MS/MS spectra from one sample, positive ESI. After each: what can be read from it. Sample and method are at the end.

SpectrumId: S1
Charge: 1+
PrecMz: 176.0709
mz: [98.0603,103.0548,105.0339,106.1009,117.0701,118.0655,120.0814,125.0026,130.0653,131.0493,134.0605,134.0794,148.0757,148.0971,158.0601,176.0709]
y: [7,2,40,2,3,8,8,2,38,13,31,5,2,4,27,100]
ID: C10H10NO2+; most likely C10H9NO2 as [M+H]+. No structure assigned. Confidence 0.86. RT 2.5 min.
Annotated peaks: 103.0548 = C8H7+; 105.0339 = C7H5O+; 117.0701 = C9H9+; 118.0655 = C8H8N+; 120.0814 = C8H10N+; 130.0653 = C9H8N+; 131.0493 = C9H7O+; 134.0605 = C8H8NO+; 148.0757 = C9H10NO+; 158.0601 = C10H8NO+; 176.0709 = precursor

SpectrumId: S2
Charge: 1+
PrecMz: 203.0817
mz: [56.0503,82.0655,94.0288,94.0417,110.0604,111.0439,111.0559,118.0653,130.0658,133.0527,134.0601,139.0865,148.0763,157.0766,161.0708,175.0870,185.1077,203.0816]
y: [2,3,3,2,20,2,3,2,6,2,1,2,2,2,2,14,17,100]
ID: Composition C11H11N2O2+; not identified further. May be an in-source fragment. Confidence 0.98. RT 2.4 min.
Annotated peaks: 56.0503 = C3H6N+; 82.0655 = C5H8N+; 94.0288 = C5H4NO+; 110.0604 = C6H8NO+; 111.0439 = C6H7O2+; 111.0559 = C5H7N2O+; 118.0653 = C8H8N+; 130.0658 = C9H8N+; 133.0527 = C8H7NO+•; 134.0601 = C8H8NO+; 148.0763 = C9H10NO+; 157.0766 = C10H9N2+; 161.0708 = C9H9N2O+; 175.0870 = C10H11N2O+; 203.0816 = precursor

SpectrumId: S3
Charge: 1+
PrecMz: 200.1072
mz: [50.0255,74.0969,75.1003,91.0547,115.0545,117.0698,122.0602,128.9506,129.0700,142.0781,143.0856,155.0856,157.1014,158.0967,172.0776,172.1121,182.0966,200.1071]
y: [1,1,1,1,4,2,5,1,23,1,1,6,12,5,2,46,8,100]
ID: Composition C13H14NO+; not identified further. Confidence 1.00. RT 2.5 min.
Annotated peaks: 115.0545 = C9H7+; 122.0602 = C7H8NO+; 129.0700 = C10H9+; 155.0856 = C12H11+; 157.1014 = C12H13+; 158.0967 = C11H12N+; 172.1121 = C12H14N+; 182.0966 = C13H12N+; 200.1071 = precursor

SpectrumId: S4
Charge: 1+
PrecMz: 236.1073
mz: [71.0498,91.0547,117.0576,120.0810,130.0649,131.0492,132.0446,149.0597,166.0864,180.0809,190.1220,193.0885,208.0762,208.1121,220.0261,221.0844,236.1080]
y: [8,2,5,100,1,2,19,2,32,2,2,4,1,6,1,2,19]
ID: Composition C16H14NO+; not identified further. Confidence 0.94. RT 2.6 min.
Annotated peaks: 71.0498 = C4H7O+; 120.0810 = C8H10N+; 132.0446 = C8H6NO+; 208.1121 = C15H14N+; 236.1080 = precursor

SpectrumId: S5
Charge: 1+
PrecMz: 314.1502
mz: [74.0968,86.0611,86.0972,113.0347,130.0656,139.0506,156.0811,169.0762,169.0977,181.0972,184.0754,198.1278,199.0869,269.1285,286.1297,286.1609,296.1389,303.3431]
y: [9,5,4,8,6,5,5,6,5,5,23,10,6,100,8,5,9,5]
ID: C17H20N3O3+; most likely C17H19N3O3 as [M+H]+. No structure assigned. Confidence 0.74. RT 2.5 min.
Annotated peaks: 74.0968 = C4H12N+; 86.0611 = C4H8NO+; 86.0972 = C5H12N+; 113.0347 = C4H5N2O2+; 130.0656 = C9H8N+; 139.0506 = C6H7N2O2+; 156.0811 = C11H10N+; 169.0762 = C11H9N2+; 169.0977 = C8H13N2O2+; 181.0972 = C9H13N2O2+; 184.0754 = C12H10NO+; 198.1278 = C14H16N+; 199.0869 = C12H11N2O+; 269.1285 = C16H17N2O2+

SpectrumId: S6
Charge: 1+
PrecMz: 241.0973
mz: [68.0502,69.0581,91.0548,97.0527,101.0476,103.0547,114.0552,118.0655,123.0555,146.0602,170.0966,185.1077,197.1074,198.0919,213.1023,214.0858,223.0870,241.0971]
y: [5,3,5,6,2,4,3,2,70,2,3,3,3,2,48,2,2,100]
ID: Composition C14H13N2O2+; not identified further. Confidence 0.98. RT 2.5 min.
Annotated peaks: 68.0502 = C4H6N+; 91.0548 = C7H7+; 103.0547 = C8H7+; 114.0552 = C5H8NO2+; 123.0555 = C6H7N2O+; 170.0966 = C12H12N+; 197.1074 = C13H13N2+; 213.1023 = C13H13N2O+; 241.0971 = precursor

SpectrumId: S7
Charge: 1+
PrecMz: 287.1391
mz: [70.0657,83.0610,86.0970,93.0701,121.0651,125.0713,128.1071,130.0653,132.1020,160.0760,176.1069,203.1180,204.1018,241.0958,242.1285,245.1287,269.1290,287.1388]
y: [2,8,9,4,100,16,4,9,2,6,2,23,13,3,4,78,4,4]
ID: Composition C16H19N2O3+; not identified further. Confidence 0.98. RT 2.5 min.
Annotated peaks: 83.0610 = C4H7N2+; 86.0970 = C5H12N+; 93.0701 = C7H9+; 121.0651 = C8H9O+; 125.0713 = C6H9N2O+; 130.0653 = C9H8N+; 160.0760 = C10H10NO+; 203.1180 = C12H15N2O+; 204.1018 = C12H14NO2+; 245.1287 = C14H17N2O2+; 287.1388 = precursor

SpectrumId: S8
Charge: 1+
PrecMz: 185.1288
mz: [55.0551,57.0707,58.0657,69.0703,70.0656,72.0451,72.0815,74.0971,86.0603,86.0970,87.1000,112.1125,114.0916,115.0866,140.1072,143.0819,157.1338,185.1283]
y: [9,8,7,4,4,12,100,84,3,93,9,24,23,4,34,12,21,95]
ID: Composition C9H17N2O2+; not identified further. Class: Carboxylic acids and derivatives. Confidence 1.00. RT 2.4 min.
Annotated peaks: 55.0551 = C4H7+; 57.0707 = C4H9+; 58.0657 = C3H8N+; 69.0703 = C5H9+; 72.0451 = C3H6NO+; 72.0815 = C4H10N+; 74.0971 = C4H12N+; 86.0970 = C5H12N+; 112.1125 = C7H14N+; 114.0916 = C6H12NO+; 140.1072 = C8H14NO+; 143.0819 = C6H11N2O2+; 157.1338 = C8H17N2O+; 185.1283 = precursor
Ranked candidates for C9H16N2O2 [M+H]+: 3-methyl-6-(2-methylpropyl)piperazine-2,5-dione, CC(C)CC1NC(=O)C(C)NC1=O (0.16); 3-[(2S)-Butan-2-yl]-6-methylpiperazine-2,5-dione, CCC(C)C1NC(=O)C(C)NC1=O (0.08); not listed (0.76)

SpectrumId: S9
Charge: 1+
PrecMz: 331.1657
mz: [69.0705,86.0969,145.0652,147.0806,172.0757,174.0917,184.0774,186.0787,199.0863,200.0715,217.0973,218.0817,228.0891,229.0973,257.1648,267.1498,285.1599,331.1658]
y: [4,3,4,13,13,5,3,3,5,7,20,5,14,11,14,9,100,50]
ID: Composition C18H23N2O4+; not identified further. Class: Carboxylic acids and derivatives. Confidence 1.00. RT 2.7 min.
Annotated peaks: 69.0705 = C5H9+; 145.0652 = C10H9O+; 147.0806 = C10H11O+; 172.0757 = C11H10NO+; 174.0917 = C11H12NO+; 199.0863 = C12H11N2O+; 200.0715 = C12H10NO2+; 217.0973 = C12H13N2O2+; 218.0817 = C12H12NO3+; 228.0891 = C13H12N2O2+•; 229.0973 = C13H13N2O2+; 257.1648 = C16H21N2O+; 267.1498 = C17H19N2O+; 285.1599 = C17H21N2O2+; 331.1658 = precursor

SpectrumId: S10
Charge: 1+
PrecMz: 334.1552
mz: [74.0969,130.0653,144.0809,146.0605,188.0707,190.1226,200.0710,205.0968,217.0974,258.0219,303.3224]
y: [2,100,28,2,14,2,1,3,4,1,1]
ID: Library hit: O=C(O)C(Cc1c[nH]c2ccccc12)NCc1c[nH]c2ccccc12; C20H19N3O2; [M+H]+. RT 2.5 min.
Annotated peaks: 130.0653 = C9H8N+ indolylmethyl (quinolinium); 144.0809 = C10H10N+; 146.0605 = C9H8NO+; 188.0707 = C11H10NO2+ from *C(Cc1c[nH]c2ccccc12)C(=O)O; 205.0968 = C11H13N2O2+; 217.0974 = C12H13N2O2+

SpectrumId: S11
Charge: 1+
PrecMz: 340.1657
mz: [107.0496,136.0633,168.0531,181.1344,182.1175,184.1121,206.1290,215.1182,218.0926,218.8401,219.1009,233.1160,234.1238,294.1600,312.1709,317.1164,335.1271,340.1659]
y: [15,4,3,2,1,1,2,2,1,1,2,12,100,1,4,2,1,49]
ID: C19H22N3O3+; most likely C19H21N3O3 as [M+H]+. No structure assigned. Confidence 0.81. RT 2.6 min.
Annotated peaks: 107.0496 = C7H7O+; 233.1160 = C12H15N3O2+•; 234.1238 = C12H16N3O2+; 340.1659 = precursor

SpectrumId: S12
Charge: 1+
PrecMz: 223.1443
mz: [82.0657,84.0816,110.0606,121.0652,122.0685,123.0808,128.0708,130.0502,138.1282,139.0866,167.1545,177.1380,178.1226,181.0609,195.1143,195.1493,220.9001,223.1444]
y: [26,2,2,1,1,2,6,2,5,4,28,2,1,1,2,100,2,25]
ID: Composition C12H19N2O2+; not identified further. Class: Carboxylic acids and derivatives. Confidence 1.00. RT 2.4 min.
Annotated peaks: 82.0657 = C5H8N+; 128.0708 = C6H10NO2+; 138.1282 = C9H16N+; 167.1545 = C10H19N2+; 195.1493 = C11H19N2O+; 223.1444 = precursor

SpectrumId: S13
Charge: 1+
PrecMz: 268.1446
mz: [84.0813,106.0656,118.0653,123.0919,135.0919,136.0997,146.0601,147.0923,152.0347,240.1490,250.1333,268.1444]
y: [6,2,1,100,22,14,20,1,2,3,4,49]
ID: C16H18N3O+; most likely C16H17N3O as [M+H]+. No structure assigned. Confidence 0.80. RT 2.6 min.
Annotated peaks: 84.0813 = C5H10N+; 123.0919 = C7H11N2+; 135.0919 = C8H11N2+; 136.0997 = C8H12N2+•; 146.0601 = C9H8NO+; 268.1444 = precursor

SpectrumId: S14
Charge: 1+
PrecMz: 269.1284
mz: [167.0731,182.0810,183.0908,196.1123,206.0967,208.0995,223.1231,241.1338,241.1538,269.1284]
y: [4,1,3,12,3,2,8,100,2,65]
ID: C16H17N2O2+; most likely C16H16N2O2 as [M+H]+. No structure assigned. Confidence 0.96. RT 2.3 min.
Annotated peaks: 196.1123 = C14H14N+; 223.1231 = C15H15N2+; 241.1338 = C15H17N2O+; 269.1284 = precursor
Ranked candidates for C16H16N2O2 [M+H]+: 1-butyl-9H-pyrido[3,4-b]indole-3-carboxylic acid, CCCCc1nc(C(=O)O)cc2c1[nH]c1ccccc12 (0.35); CC(C)Cc1nc(C(=O)O)cc2c1[nH]c1ccccc12 (in silico) (0.12); not listed (0.53)

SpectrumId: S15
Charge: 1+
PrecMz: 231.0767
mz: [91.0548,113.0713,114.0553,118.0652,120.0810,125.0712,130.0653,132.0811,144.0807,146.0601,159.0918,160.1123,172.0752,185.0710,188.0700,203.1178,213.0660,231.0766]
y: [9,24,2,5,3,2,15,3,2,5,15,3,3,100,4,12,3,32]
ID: Composition C12H11N2O3+; not identified further. Confidence 0.98. RT 2.4 min.
Annotated peaks: 91.0548 = C7H7+; 118.0652 = C8H8N+; 130.0653 = C9H8N+; 146.0601 = C9H8NO+; 159.0918 = C10H11N2+; 185.0710 = C11H9N2O+; 231.0766 = precursor

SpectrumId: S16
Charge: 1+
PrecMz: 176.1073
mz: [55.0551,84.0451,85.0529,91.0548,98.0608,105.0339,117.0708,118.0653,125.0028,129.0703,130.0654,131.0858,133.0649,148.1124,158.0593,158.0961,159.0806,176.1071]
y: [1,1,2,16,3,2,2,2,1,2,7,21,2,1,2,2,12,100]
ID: Composition C11H14NO+; not identified further. Confidence 1.00. RT 2.6 min.
Annotated peaks: 55.0551 = C4H7+; 84.0451 = C4H6NO+; 91.0548 = C7H7+; 98.0608 = C5H8NO+; 105.0339 = C7H5O+; 117.0708 = C9H9+; 118.0653 = C8H8N+; 129.0703 = C10H9+; 130.0654 = C9H8N+; 131.0858 = C10H11+; 133.0649 = C9H9O+; 158.0961 = C11H12N+; 159.0806 = C11H11O+; 176.1071 = precursor

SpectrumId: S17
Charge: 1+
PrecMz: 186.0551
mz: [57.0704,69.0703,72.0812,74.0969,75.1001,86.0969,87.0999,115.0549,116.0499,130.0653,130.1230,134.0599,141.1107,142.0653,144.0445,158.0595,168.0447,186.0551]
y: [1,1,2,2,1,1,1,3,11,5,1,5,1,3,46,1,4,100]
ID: Composition C11H8NO2+; not identified further. Confidence 1.00. RT 2.6 min.
Annotated peaks: 115.0549 = C9H7+; 116.0499 = C8H6N+; 130.0653 = C9H8N+; 142.0653 = C10H8N+; 144.0445 = C9H6NO+; 168.0447 = C11H6NO+; 186.0551 = precursor

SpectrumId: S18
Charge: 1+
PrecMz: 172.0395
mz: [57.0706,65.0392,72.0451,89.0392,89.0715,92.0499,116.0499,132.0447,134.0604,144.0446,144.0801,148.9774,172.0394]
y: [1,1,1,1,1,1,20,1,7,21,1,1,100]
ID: Composition C10H6NO2+; not identified further. Confidence 0.99. RT 2.4 min.
Annotated peaks: 89.0392 = C7H5+; 116.0499 = C8H6N+; 144.0446 = C9H6NO+; 172.0394 = precursor

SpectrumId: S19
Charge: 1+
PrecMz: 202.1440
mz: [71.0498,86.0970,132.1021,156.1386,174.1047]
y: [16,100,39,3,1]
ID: C10H20NO3+; most likely C10H19NO3 as [M+H]+. No structure assigned. Class: Carboxylic acids and derivatives. Confidence 1.00. RT 2.4 min.
Annotated peaks: 71.0498 = C4H7O+; 86.0970 = C5H12N+; 132.1021 = C6H14NO2+

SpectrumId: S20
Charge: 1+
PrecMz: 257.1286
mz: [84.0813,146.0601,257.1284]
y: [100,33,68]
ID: Composition C15H17N2O2+; not identified further. Confidence 0.99. RT 2.4 min.
Annotated peaks: 84.0813 = C5H10N+; 146.0601 = C9H8NO+; 257.1284 = precursor

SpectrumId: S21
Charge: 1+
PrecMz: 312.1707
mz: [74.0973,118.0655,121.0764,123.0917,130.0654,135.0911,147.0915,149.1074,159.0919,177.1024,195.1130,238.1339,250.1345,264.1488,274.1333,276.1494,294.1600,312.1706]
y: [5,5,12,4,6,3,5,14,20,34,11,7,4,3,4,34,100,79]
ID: Composition C18H22N3O2+; not identified further. Confidence 1.00. RT 2.6 min.
Annotated peaks: 74.0973 = C4H12N+; 118.0655 = C8H8N+; 121.0764 = C7H9N2+; 123.0917 = C7H11N2+; 130.0654 = C9H8N+; 147.0915 = C9H11N2+; 149.1074 = C9H13N2+; 159.0919 = C10H11N2+; 177.1024 = C10H13N2O+; 195.1130 = C10H15N2O2+; 238.1339 = C15H16N3+; 250.1345 = C16H16N3+; 276.1494 = C18H18N3+; 294.1600 = C18H20N3O+; 312.1706 = precursor

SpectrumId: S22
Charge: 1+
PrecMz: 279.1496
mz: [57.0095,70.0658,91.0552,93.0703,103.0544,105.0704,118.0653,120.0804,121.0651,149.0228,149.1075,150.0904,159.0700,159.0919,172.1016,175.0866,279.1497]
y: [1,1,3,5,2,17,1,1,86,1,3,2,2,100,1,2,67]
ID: C18H19N2O+; most likely C18H18N2O as [M+H]+. No structure assigned. Class: Quinolines and derivatives. Confidence 0.76. RT 2.4 min.
Annotated peaks: 93.0703 = C7H9+; 105.0704 = C8H9+; 121.0651 = C8H9O+; 159.0919 = C10H11N2+; 279.1497 = precursor
Ranked candidates for C18H18N2O [M+H]+: 4-[2-(quinolin-2-ylmethylamino)ethyl]phenol, Oc1ccc(CCNCc2ccc3ccccc3n2)cc1 (0.28); 4-[2-[(2-methylquinolin-4-yl)amino]ethyl]phenol, Cc1cc(NCCc2ccc(O)cc2)c2ccccc2n1 (0.21); not listed (0.51)

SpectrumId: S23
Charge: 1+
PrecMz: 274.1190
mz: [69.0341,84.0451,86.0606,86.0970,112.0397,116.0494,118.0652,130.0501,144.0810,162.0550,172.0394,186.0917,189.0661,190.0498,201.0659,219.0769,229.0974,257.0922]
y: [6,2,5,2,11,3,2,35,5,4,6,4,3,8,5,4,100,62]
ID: Composition C14H16N3O3+; not identified further. Confidence 0.99. RT 2.4 min.
Annotated peaks: 69.0341 = C4H5O+; 86.0606 = C4H8NO+; 112.0397 = C5H6NO2+; 130.0501 = C5H8NO3+; 144.0810 = C10H10N+; 172.0394 = C10H6NO2+; 190.0498 = C10H8NO3+; 201.0659 = C11H9N2O2+; 229.0974 = C13H13N2O2+; 257.0922 = C14H13N2O3+

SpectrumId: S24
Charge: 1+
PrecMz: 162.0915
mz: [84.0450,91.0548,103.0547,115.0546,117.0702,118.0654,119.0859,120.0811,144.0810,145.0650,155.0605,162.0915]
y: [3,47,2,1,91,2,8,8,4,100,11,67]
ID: Composition C10H12NO+; not identified further. Confidence 0.99. RT 2.4 min.
Annotated peaks: 91.0548 = C7H7+; 117.0702 = C9H9+; 119.0859 = C9H11+; 120.0811 = C8H10N+; 144.0810 = C10H10N+; 145.0650 = C10H9O+; 162.0915 = precursor

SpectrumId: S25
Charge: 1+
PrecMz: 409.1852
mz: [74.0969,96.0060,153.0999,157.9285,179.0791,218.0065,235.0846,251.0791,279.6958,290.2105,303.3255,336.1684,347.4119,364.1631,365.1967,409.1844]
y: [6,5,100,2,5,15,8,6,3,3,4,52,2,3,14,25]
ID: C20H26N4NaO4+; most likely C20H26N4O4 as [M+Na]+. No structure assigned. Confidence 0.97. RT 2.6 min.
Annotated peaks: 74.0969 = C4H12N+; 96.0060 = C2H3NNaO2+; 153.0999 = C6H14N2NaO+; 179.0791 = C7H12N2NaO2+; 235.0846 = C13H12N2NaO+; 251.0791 = C13H12N2NaO2+; 336.1684 = C18H23N3NaO2+; 365.1967 = C19H26N4NaO2+; 409.1844 = precursor

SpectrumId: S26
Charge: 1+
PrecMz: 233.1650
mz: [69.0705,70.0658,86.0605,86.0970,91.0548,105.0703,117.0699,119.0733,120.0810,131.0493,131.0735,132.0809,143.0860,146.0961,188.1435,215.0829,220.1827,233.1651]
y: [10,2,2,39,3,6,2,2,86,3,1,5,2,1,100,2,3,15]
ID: Composition C14H21N2O+; not identified further. Class: Carboxylic acids and derivatives. Confidence 0.99. RT 2.6 min.
Annotated peaks: 69.0705 = C5H9+; 86.0970 = C5H12N+; 105.0703 = C8H9+; 120.0810 = C8H10N+; 132.0809 = C9H10N+; 188.1435 = C13H18N+; 233.1651 = precursor

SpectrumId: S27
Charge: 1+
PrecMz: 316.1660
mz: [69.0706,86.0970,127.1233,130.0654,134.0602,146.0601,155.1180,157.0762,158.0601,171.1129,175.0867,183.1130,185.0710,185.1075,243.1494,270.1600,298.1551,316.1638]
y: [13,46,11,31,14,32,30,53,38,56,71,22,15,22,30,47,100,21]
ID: Level 2: C17H21N3O3 | [M+H]+ | CC(C)CC1NC(=O)C2CC3(O)c4ccccc4NC3N2C1=O Stereochemistry is not determined. Compound class: Organoheterocyclic compounds > Indoles and derivatives. RT 2.4 min.
Annotated peaks: 86.0970 = C5H12N+; 127.1233 = C7H15N2+; 130.0654 = C9H8N+; 134.0602 = C8H8NO+; 146.0601 = C9H8NO+; 155.1180 = C8H15N2O+; 157.0762 = C10H9N2+; 158.0601 = C10H8NO+; 171.1129 = C8H15N2O2+; 175.0867 = C10H11N2O+; 183.1130 = C9H15N2O2+; 185.0710 = C11H9N2O+; 243.1494 = C15H19N2O+; 270.1600 = C16H20N3O+; 298.1551 = C17H20N3O2+; 316.1638 = precursor

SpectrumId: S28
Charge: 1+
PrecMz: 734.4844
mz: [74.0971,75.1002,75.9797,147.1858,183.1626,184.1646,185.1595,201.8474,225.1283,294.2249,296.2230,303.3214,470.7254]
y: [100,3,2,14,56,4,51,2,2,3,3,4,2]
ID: No annotation. RT 2.6 min.

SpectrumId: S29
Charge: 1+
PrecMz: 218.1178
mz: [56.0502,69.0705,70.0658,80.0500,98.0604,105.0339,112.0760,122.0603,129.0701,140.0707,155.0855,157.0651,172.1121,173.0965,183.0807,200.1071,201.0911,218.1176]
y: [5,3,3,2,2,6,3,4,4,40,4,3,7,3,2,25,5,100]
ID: C13H16NO2+; most likely C13H15NO2 as [M+H]+. No structure assigned. Confidence 0.99. RT 2.6 min.
Annotated peaks: 56.0502 = C3H6N+; 69.0705 = C5H9+; 70.0658 = C4H8N+; 80.0500 = C5H6N+; 98.0604 = C5H8NO+; 105.0339 = C7H5O+; 112.0760 = C6H10NO+; 122.0603 = C7H8NO+; 129.0701 = C10H9+; 140.0707 = C7H10NO2+; 155.0855 = C12H11+; 157.0651 = C11H9O+; 172.1121 = C12H14N+; 173.0965 = C12H13O+; 183.0807 = C13H11O+; 200.1071 = C13H14NO+; 201.0911 = C13H13O2+; 218.1176 = precursor
Ranked candidates for C13H15NO2 [M+H]+: 3-benzoylazepan-2-one, O=C1NCCCCC1C(=O)c1ccccc1 (0.35); 3-phenacylpiperidin-2-one, O=C(CC1CCCNC1=O)c1ccccc1 (in silico) (0.04); not listed (0.61)

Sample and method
Species: Bacillus subtilis
Treatment: sulfadimethoxine
Project: ChemProp2-Xenobiotic Metabolism
Keywords: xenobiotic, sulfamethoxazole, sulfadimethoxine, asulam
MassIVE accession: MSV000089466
